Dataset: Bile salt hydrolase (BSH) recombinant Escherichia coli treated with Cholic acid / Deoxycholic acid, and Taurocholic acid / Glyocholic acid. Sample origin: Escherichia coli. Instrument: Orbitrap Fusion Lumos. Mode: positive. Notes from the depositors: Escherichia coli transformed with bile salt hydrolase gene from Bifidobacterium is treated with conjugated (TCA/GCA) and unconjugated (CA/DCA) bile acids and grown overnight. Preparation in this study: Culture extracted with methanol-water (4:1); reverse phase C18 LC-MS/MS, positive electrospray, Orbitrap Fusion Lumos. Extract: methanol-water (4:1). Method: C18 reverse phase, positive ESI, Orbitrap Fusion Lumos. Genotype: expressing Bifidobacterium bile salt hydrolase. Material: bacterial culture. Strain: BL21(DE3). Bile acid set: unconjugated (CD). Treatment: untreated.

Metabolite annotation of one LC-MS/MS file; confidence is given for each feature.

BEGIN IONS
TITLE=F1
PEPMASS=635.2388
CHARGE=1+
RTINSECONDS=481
492.180 999 C23H30N3O7S+
520.175 847 C24H30N3O8S+
345.111 483
373.106 434 C15H21N2O7S+
212.055 369 C9H10NO5+
276.053 355 C10H14NO6S+
217.133 198 C13H17N2O+
428.182 173 C22H26N3O6+
184.060 100 C8H10NO4+
281.113 70 C13H17N2O5+
166.050 61 C8H8NO3+
194.045 52 C9H8NO4+
635.238 47 C29H39N4O10S+ (precursor)
148.080 44
138.055 41 C7H8NO2+
148.084 41
101.023 39
116.070 35
148.075 35
245.129 32
360.192 31
END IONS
Ion C29H39N4O10S+, likely [M+H]+ of C29H38N4O10S; structure open.

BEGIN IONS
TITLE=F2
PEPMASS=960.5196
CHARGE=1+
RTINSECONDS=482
960.519 999 C49H70N9O11+ (precursor)
454.266 595
698.387 320
337.223 132 C17H29N4O3+
300.192 109
365.219 93
183.149 83 C10H19N2O+
155.081 82 C7H11N2O2+
217.133 75 C13H17N2O+
245.128 52 C14H17N2O2+
211.144 47 C11H19N2O2+
136.076 43 C8H10NO+
127.087 43 C6H11N2O+
357.213 42
263.139 41 C14H19N2O3+
871.471 39 C46H63N8O9+
252.134 34 C12H18N3O3+
268.166 26 C13H22N3O3+
601.335 24
235.144 21
661.334 19
399.202 18
END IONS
Ion C49H70N9O11+, likely [M+H]+ of C49H69N9O11; structure open. Class: Carboxylic acids and derivatives.

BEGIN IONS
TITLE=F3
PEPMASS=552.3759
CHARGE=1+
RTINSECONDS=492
552.375 999 C28H50N5O6+ (precursor)
229.155 688 C11H21N2O3+
211.144 277 C11H19N2O2+
183.149 168 C10H19N2O+
324.228 153 C17H30N3O3+
86.096 137 C5H12N+
342.239 77 C17H32N3O4+
439.291 28 C22H39N4O5+
98.060 23
306.217 22
END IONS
Ion C28H50N5O6+, likely [M+H]+ of C28H49N5O6; structure open. Class: Carboxylic acids and derivatives.
Possible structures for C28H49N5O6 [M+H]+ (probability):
0.33 CC(C)CC(N)C(=O)N1CCCC1C(=O)NC(CC(C)C)C(=O)N1CCCC1C(=O)NC(CC(C)C)C(=O)O
0.10 CCC(C)C(N)C(=O)N1CCCC1C(=O)NC(C(=O)N1CCCC1C(=O)NC(C(=O)O)C(C)CC)C(C)CC (in silico)
0.57 something else

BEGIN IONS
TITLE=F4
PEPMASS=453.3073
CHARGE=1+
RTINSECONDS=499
453.307 999 C23H41N4O5+ (precursor)
215.139 970 C10H19N2O3+
340.223 534 C17H30N3O4+
239.175 438 C13H23N2O2+
211.180 405 C12H23N2O+
154.159 392 C10H20N+
70.065 354 C4H8N+
195.149 267 C11H19N2O+
98.096 122 C6H12N+
223.144 101 C12H19N2O2+
155.118 40 C8H15N2O+
END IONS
Ion C23H41N4O5+, likely [M+H]+ of C23H40N4O5; structure open.

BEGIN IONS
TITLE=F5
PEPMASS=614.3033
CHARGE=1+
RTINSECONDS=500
483.208 999 C21H31N4O9+
259.092 964 C10H15N2O6+
354.166 867 C16H24N3O6+
243.134 795 C11H19N2O4+
102.055 744 C4H8NO2+
84.044 711 C4H6NO+
197.128 711 C10H17N2O2+
241.082 651 C10H13N2O5+
86.096 530 C5H12N+
225.123 445 C11H17N2O3+
261.144 354 C11H21N2O5+
132.102 277 C6H14NO2+
372.176 223 C16H26N3O7+
390.187 146 C16H28N3O8+
326.171 143 C15H24N3O5+
130.050 123 C5H8NO3+
465.198 113 C21H29N4O8+
596.292 111 C27H42N5O10+
614.302 102 C27H44N5O11+ (precursor)
308.160 76 C15H22N3O4+
200.139 71 C9H18N3O2+
455.213 71 C20H31N4O8+
129.066 62 C5H9N2O2+
213.087 61 C9H13N2O4+
120.081 57 C8H10N+
215.139 49 C10H19N2O3+
229.154 47 C11H21N2O3+
195.076 46 C9H11N2O3+
END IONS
Ion C27H44N5O11+, likely [M+H]+ of C27H43N5O11; structure open. Class: Polypeptides.
Possible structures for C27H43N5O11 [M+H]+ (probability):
0.11 CC(C)CC(NC(=O)C(CCC(=O)O)NC(=O)C(CCC(=O)O)NC(=O)C(CC(C)C)NC(=O)C1CCC(=O)N1)C(=O)O (in silico)
0.05 CCC(C)C(NC(=O)C(CCC(=O)O)NC(=O)C(CCC(=O)O)NC(=O)C(NC(=O)C1CCC(=O)N1)C(C)CC)C(=O)O (in silico)
0.84 something else

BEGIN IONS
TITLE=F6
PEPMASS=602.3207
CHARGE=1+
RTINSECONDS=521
229.154 999 C11H21N2O3+
602.318 783 C30H44N5O8+ (precursor)
199.107 494 C9H15N2O3+
374.171 471 C19H24N3O5+
227.102 287 C10H15N2O4+
120.081 136 C8H10N+
148.083 87
148.077 81
346.176 76 C18H24N3O4+
102.055 71 C4H8NO2+
376.223 70 C20H30N3O4+
556.314 68 C29H42N5O6+
153.102 64 C8H13N2O+
148.087 59
148.092 52
148.072 50
148.068 49
148.097 49
328.165 44 C18H22N3O3+
148.063 38
443.229 36
183.149 34
453.211 34
217.133 32
471.224 31
END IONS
Ion C30H44N5O8+, likely [M+H]+ of C30H43N5O8; structure open.
Possible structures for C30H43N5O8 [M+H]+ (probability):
0.09 CCC(C)C(NC(=O)C1CCCN1C(=O)C(Cc1ccccc1)NC(=O)C1CCCN1C(=O)C(N)CCC(=O)O)C(=O)O (in silico)
0.04 CC(C)CC(NC(=O)C1CCCN1C(=O)C(Cc1ccccc1)NC(=O)C1CCCN1C(=O)C(N)CCC(=O)O)C(=O)O (in silico)
0.87 something else

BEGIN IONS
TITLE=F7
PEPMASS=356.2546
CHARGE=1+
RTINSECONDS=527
243.170 999 C12H23N2O3+
356.254 639 C18H34N3O4+ (precursor)
154.159 617 C10H20N+
239.175 255 C13H23N2O2+
211.180 245 C12H23N2O+
98.096 199 C6H12N+
86.096 141 C5H12N+
197.165 138 C11H21N2O+
69.070 68 C5H9+
148.084 49
148.079 45
72.081 39
95.085 34
148.074 31
84.081 31
END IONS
Ion C18H34N3O4+, likely [M+H]+ of C18H33N3O4; structure open. Class: Carboxylic acids and derivatives.

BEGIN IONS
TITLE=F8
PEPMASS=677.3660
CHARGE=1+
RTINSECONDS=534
377.226 999 C29H29+
376.223 920 C20H30N3O4+
183.149 712 C10H19N2O+
211.144 469 C11H19N2O2+
513.290 346
127.087 341 C6H11N2O+
155.081 295 C7H11N2O2+
184.153 277
212.147 223
86.096 198 C5H12N+
524.295 184 C24H40N6O7+•
120.081 162 C8H10N+
284.139 134 C16H18N3O2+
148.082 133
485.295 124
512.286 114 C27H38N5O5+
660.356 106
148.077 105
302.150 90 C16H20N3O3+
148.087 90
523.292 90
285.143 88
156.085 85
279.170 85 C15H23N2O3+
148.092 78
400.206 76
280.174 76
148.072 73
END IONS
Ion C36H49N6O7+, likely [M+H]+ of C36H48N6O7; structure open. Class: Polypeptides.

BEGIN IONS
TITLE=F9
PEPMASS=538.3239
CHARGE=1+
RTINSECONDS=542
215.139 999 C10H19N2O3+
86.096 120 C5H12N+
328.223 57 C16H30N3O4+
169.133 38
538.324 38 C26H44N5O7+ (precursor)
END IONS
Ion C26H44N5O7+, likely [M+H]+ of C26H43N5O7; structure open. Class: Polypeptides.

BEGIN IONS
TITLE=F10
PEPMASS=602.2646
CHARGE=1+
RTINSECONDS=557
217.133 999 C13H17N2O+
361.195 939
488.204 918 C27H28N4O5+•
460.209 855 C26H28N4O4+•
218.137 769
360.192 553
116.070 548 C5H10NO2+
340.132 536 C15H22N3O4S+
245.128 522 C14H17N2O2+
341.136 514
246.132 440
167.081 230 C8H11N2O2+
459.206 215 C23H31N4O4S+
487.201 189 C24H31N4O5S+
120.081 118 C8H10N+
263.139 85 C14H19N2O3+
257.095 79
117.074 79
168.085 73
148.081 58
264.142 54
148.076 51
243.079 47
258.099 46 C12H12N5O2+
84.044 39
148.071 37
215.085 36
148.090 36
END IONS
Ion C29H40N5O7S+, likely [M+H]+ of C29H39N5O7S; structure open.
Possible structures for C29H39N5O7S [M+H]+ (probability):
0.16 CSCCC(NC(=O)C1CCC(=O)N1)C(=O)N1CCCC1C(=O)NC(Cc1ccccc1)C(=O)N1CCCC1C(=O)O (in silico)
0.84 something else

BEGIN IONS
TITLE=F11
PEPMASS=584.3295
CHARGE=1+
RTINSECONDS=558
86.096 999 C5H12N+
467.250 760 C22H35N4O7+
354.166 640 C16H24N3O6+
439.255 581 C21H35N4O6+
197.128 415 C10H17N2O2+
102.055 299 C4H8NO2+
225.123 271 C11H17N2O3+
231.170 264 C11H23N2O3+
84.044 180 C4H6NO+
566.319 64 C27H44N5O8+
326.171 58 C15H24N3O5+
129.066 54 C5H9N2O2+
215.139 54 C10H19N2O3+
584.329 53 C27H46N5O9+ (precursor)
118.086 51 C5H12NO2+
243.134 47 C11H19N2O4+
421.245 39
130.050 35
449.239 32
END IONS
Ion C27H46N5O9+, likely [M+H]+ of C27H45N5O9; structure open. Class: Polypeptides.

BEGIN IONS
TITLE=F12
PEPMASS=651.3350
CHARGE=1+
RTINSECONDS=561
440.250 999 C20H34N5O6+
229.154 822 C11H21N2O3+
212.103 307 C9H14N3O3+
167.081 97 C8H11N2O2+
309.144 85 C15H21N2O5+
423.223 78
634.307 76 C30H44N5O10+
184.108 66 C8H14N3O2+
195.076 56 C9H11N2O3+
423.188 46 C19H27N4O7+
343.197 37
125.071 34
148.078 33
148.083 30
END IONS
Ion C30H47N6O10+, likely [M+H]+ of C30H46N6O10; structure open.
